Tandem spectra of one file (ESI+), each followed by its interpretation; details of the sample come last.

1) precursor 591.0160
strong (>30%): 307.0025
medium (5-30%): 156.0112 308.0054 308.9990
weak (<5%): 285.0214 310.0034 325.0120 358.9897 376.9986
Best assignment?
Composition C20H18Cl2N8NaO4S2+; not identified further. Likely class: Benzene and substituted derivatives. Confidence 0.97. Retention 175 s.

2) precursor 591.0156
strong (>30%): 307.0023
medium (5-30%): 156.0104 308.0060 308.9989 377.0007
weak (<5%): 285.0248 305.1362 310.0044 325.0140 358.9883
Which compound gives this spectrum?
Composition C20H18Cl2N8NaO4S2+; not identified further. Likely class: Benzene and substituted derivatives. Confidence 0.97. Retention 177 s.

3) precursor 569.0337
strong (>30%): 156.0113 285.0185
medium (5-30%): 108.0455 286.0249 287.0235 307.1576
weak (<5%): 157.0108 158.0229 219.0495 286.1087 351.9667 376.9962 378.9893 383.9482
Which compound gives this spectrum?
Composition C20H19Cl2N8O4S2+; not identified further. Likely class: Benzene and substituted derivatives. Confidence 1.00. Retention 178 s.
Chance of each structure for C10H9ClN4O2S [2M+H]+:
- Sulfachloropyridazine, Nc1ccc(S(=O)(=O)Nc2ccc(Cl)nn2)cc1 (30%)
- Sulfaclozine, Nc1ccc(S(=O)(=O)Nc2cncc(Cl)n2)cc1 (12%)
- none of these (58%)

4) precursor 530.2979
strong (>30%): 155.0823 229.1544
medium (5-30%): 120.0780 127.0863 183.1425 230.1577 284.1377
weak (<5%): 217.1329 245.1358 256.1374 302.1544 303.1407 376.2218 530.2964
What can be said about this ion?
Likely formula C27H39N5O6 ([M+H]+, ion C27H40N5O6+). Likely class: Polypeptides. Confidence 0.95. Retention 210 s.
Chance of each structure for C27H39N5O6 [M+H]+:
- CCC(C)C(NC(=O)C1CCCN1C(=O)C(Cc1ccccc1)NC(=O)C1CCCN1C(=O)CN)C(=O)O (49%)
- CC(C)CC(NC(=O)C1CCCN1C(=O)C(Cc1ccccc1)NC(=O)C1CCCN1C(=O)CN)C(=O)O (21%)
- none of these (30%)
Annotated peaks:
- m/z 127.0863 C6H11N2O+
- m/z 155.0823 C7H11N2O2+
- m/z 217.1329 C13H17N2O+
- m/z 229.1544 C11H21N2O3+
- m/z 284.1377 C16H18N3O2+
- m/z 530.2964 precursor

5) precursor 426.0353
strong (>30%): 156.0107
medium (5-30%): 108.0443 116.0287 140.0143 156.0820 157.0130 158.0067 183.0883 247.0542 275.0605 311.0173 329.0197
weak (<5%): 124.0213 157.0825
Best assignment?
Likely formula C15H15N5O4S3 ([M+H]+, ion C15H16N5O4S3+). Confidence 0.95. Retention 223 s.
Chance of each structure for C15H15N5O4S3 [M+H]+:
- Cc1nnc(NS(=O)(=O)c2ccc(NS(=O)(=O)c3ccc(N)cc3)cc2)s1 (in silico) (22%)
- none of these (78%)
Annotated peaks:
- m/z 108.0443 C6H6NO+
- m/z 156.0107 C6H6NO2S+
- m/z 183.0883 C7H11N4O2+
- m/z 247.0542 C12H11N2O2S+
- m/z 275.0605 C12H11N4O2S+
- m/z 329.0197 C11H13N4O2S3+ (C4H3NO2 lost)

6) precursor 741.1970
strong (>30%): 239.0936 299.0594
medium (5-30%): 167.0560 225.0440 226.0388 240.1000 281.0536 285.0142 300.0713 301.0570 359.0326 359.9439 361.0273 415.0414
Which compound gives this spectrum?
Unknown. Retention 235 s.

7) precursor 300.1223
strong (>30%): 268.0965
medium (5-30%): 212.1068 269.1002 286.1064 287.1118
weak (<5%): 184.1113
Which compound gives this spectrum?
Likely formula C17H17NO4 ([M+H]+, ion C17H18NO4+). Likely class: Coumarins and derivatives. Confidence 1.00. Retention 288 s.
Chance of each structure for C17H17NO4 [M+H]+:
- COC(=O)c1cc2cc3c4c(c2oc1=O)CCCN4CCC3 (in silico) (20%)
- none of these (80%)
Annotated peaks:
- m/z 212.1068 C14H14NO+ (C3H4O3 lost)
- m/z 268.0965 C16H14NO3+ (CH4O lost)
- m/z 286.1064 C16H16NO4+ (CH2 lost)

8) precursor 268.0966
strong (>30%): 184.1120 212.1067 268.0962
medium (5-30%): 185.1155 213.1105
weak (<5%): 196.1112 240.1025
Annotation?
Composition C16H14NO3+; not identified further. Likely class: Coumarins and derivatives. Confidence 0.99. Retention 290 s.
Chance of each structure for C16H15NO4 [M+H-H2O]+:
- Coumarin 343, O=C(O)c1cc2cc3c4c(c2oc1=O)CCCN4CCC3 (30%)
- none of these (70%)
Annotated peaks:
- m/z 184.1120 C13H14N+ (C3O3 lost)
- m/z 212.1067 C14H14NO+ (C2O2 lost)
- m/z 268.0962 precursor

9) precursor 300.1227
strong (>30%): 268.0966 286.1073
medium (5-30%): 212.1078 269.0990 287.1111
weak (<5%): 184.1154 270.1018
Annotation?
Likely formula C17H17NO4 ([M+H]+, ion C17H18NO4+). Confidence 0.99. Retention 291 s.
Chance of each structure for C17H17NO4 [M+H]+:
- COC(=O)c1cc2cc3c4c(c2oc1=O)CCCN4CCC3 (in silico) (20%)
- none of these (80%)
Annotated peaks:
- m/z 212.1078 C14H14NO+ (C3H4O3 lost)
- m/z 268.0966 C16H14NO3+ (CH4O lost)
- m/z 286.1073 C16H16NO4+ (CH2 lost)

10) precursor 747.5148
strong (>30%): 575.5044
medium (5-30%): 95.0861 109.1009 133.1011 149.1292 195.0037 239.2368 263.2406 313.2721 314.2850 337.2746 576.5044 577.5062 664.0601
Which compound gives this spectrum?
Tentative composition C40H76O10P+. Retention 414 s.
Annotated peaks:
- m/z 95.0861 C7H11+
- m/z 109.1009 C8H13+
- m/z 133.1011 C10H13+
- m/z 239.2368 C16H31O+
- m/z 313.2721 C19H37O3+
- m/z 337.2746 C21H37O3+
- m/z 575.5044 C37H67O4+

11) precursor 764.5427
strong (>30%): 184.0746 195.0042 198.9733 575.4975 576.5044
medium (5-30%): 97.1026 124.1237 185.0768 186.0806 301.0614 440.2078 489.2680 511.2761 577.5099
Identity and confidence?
Composition C40H79NO10P+; not identified further. Confidence 0.97. Retention 440 s.
Annotated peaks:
- m/z 184.0746 C12H10NO+
- m/z 195.0042 C5H8O6P+
- m/z 301.0614 C16H14O4P+

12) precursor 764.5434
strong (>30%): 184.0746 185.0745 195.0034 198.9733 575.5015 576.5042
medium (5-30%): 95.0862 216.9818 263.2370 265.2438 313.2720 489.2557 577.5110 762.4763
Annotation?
Composition C40H79NO10P+; not identified further. Confidence 0.94. Retention 455 s.
Annotated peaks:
- m/z 95.0862 C7H11+
- m/z 184.0746 C12H10NO+
- m/z 263.2370 C18H31O+
- m/z 313.2720 C19H37O3+
- m/z 575.5015 C37H67O4+

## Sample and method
MS platform: maXis
Extract: methanol (100%)
Method: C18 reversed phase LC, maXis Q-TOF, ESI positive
Material: standard mix: sulfamethazine, sulfamethizole, sulfachloropyridazine, sulfadimethoxine, amitriptyline, coumarin
Run type: standard
Data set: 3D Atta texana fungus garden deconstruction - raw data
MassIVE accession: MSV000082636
